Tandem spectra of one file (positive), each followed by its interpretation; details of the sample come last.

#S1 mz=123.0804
≤ 10 % at m/z 42.0337, 43.0177 [C2H3O+ (loss of C6H8)], 56.9646, 61.0071, 67.0540 [C5H7+ (loss of C3H4O)], 70.0124, 79.0541 [C6H7+ (loss of C2H4O)], 81.0696 [C6H9+ (loss of C2H2O)], 88.0229, 93.0697 [C7H9+ (loss of CH2O)], 95.0852 [C7H11+ (loss of CO)], 105.0693.
10–40 % at m/z 79.0176 [C5H3O+ (loss of C3H8)].
> 40 % at m/z 123.0801 [C8H11O+ (precursor)].
Result: Ion formula C8H11O+; adduct and structure open. RT 13.0 min. CE 20.

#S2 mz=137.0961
≤ 10 % at m/z 42.0337, 43.0541 [C3H7+ (loss of C6H6O)], 69.0696 [C5H9+ (loss of C4H4O)], 92.0573, 93.0696 [C7H9+ (loss of C2H4O)], 95.0489 [C6H7O+ (loss of C3H6)].
10–40 % at m/z 41.0384 [C3H5+ (loss of C6H8O)], 55.0540 [C4H7+ (loss of C5H6O)], 79.0540 [C6H7+ (loss of C3H6O)], 91.0540 [C7H7+ (loss of C2H6O)], 109.0645 [C7H9O+ (loss of C2H4)], 109.1009 [C8H13+ (loss of CO)], 122.0723 [C8H10O+•], 137.0957 [C9H13O+ (precursor)].
> 40 % at m/z 43.0177 [C2H3O+ (loss of C7H10)], 67.0540 [C5H7+ (loss of C4H6O)], 81.0696 [C6H9+ (loss of C3H4O)], 95.0853 [C7H11+ (loss of C2H2O)].
Result: Ion formula C9H13O+; adduct and structure open. RT 13.0 min. CE 35.

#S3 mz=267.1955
10–40 % at m/z 71.0490 [C4H7O+], 97.0646 [C6H9O+], 109.1010 [C8H13+], 111.0802 [C7H11O+], 119.0853 [C9H11+].
> 40 % at m/z 57.0333 [C3H5O+], 67.0540 [C5H7+], 69.0697 [C5H9+], 79.0540 [C6H7+], 81.0697 [C6H9+], 91.0540 [C7H7+], 93.0697 [C7H9+], 95.0489 [C6H7O+], 95.0853 [C7H11+], 107.0853 [C8H11+], 109.0646 [C7H9O+], 121.1009 [C9H13+], 123.0802 [C8H11O+].
Result: Ion formula C16H27O3+; adduct and structure open. RT 13.1 min. CE 35.

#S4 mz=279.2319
10–40 % at m/z 55.0541 [C4H7+], 69.0697 [C5H9+], 79.0541 [C6H7+], 83.0853 [C6H11+], 85.1010 [C6H13+], 93.0696 [C7H9+], 97.0646 [C6H9O+], 107.0853 [C8H11+], 121.1009 [C9H13+], 123.0801 [C8H11O+], 123.1166 [C9H15+], 135.1165 [C10H15+].
> 40 % at m/z 57.0697 [C4H9+], 67.0540 [C5H7+], 81.0697 [C6H9+], 95.0853 [C7H11+], 109.1010 [C8H13+], 219.0568.
Result: Ion formula C18H31O2+; adduct and structure open. RT 13.0 min. CE 35.

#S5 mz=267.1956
10–40 % at m/z 69.0697 [C5H9+], 83.0853 [C6H11+], 93.0697 [C7H9+], 97.0645 [C6H9O+], 107.0853 [C8H11+], 111.0802 [C7H11O+], 137.0957 [C9H13O+], 181.0834.
> 40 % at m/z 71.0853 [C5H11+], 81.0696 [C6H9+], 95.0853 [C7H11+], 99.0802 [C6H11O+], 109.1010 [C8H13+], 121.1009 [C9H13+], 123.0802 [C8H11O+], 123.1165 [C9H15+], 135.1165 [C10H15+], 251.2003.
Result: Best ion formula, uncertain: C16H27O3+. RT 13.0 min. CE 20.

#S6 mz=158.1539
10–40 % at m/z 41.0384 [C3H5+], 158.1535 [C9H20NO+ (precursor)].
> 40 % at m/z 46.0286 [CH4NO+], 57.0697 [C4H9+], 102.0910 [C5H12NO+ (loss of C4H8)].
Result: Likely formula C9H19NO ([M+H]+, ion C9H20NO+). RT 12.9 min. CE 35.

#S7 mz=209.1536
10–40 % at m/z 41.0385 [C3H5+], 55.0541 [C4H7+], 67.0540 [C5H7+], 68.9969 [C3HO2+], 69.0697 [C5H9+], 79.0540 [C6H7+], 81.0697 [C6H9+], 83.0489 [C5H7O+], 91.0540 [C7H7+], 93.0696 [C7H9+], 95.0853 [C7H11+], 105.0696 [C8H9+], 107.0852 [C8H11+], 109.0645 [C7H9O+], 123.0801 [C8H11O+ (loss of C5H10O)], 151.0751 [C9H11O2+ (loss of C4H10)].
> 40 % at m/z 43.0177 [C2H3O+], 57.0697 [C4H9+].
Result: Likely formula C13H20O2 ([M+H]+, ion C13H21O2+). RT 13.1 min. CE 45.

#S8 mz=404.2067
≤ 10 % at m/z 69.0333, 106.0729, 129.0543 [C6H9O3+], 147.0649 [C6H11O4+], 267.1224 [C14H19O5+], 387.1798.
10–40 % at m/z 121.0645 [C8H9O+].
> 40 % at m/z 105.0696 [C8H9+].
Result: Likely formula C22H26O6 ([M+NH4]+, ion C22H30NO6+). RT 13.0 min. CE 20.
Chance of each structure for C22H26O6 [M+NH4]+: Cc1ccc(C2OC3COC(c4ccc(C)cc4)OC3C(C(O)CO)O2)cc1 47%; Cc1ccc(C2OCC(C(O)C(O)C3COC(c4ccc(C)cc4)O3)O2)cc1 9%; Cc1ccccc1C1OC2COC(c3ccccc3C)OC2C(C(O)CO)O1 4%; Cc1ccc(C2OCC(C3OC(c4ccc(C)cc4)OC3C(O)CO)O2)cc1 3%; none of these 37%

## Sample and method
Organism or sample type: Homo sapiens
Mass spectrometer: Thermo Orbitrap Fusion Lumos Tribrid
Study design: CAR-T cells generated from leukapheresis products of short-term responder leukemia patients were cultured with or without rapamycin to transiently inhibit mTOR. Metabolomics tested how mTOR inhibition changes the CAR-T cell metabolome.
Sample: method: reversed-phase positive mode; treatment: rapamycin (mTOR inhibitor); material: CAR-T cells; health: leukemia, short-term responder to CD19 CAR T therapy
Project: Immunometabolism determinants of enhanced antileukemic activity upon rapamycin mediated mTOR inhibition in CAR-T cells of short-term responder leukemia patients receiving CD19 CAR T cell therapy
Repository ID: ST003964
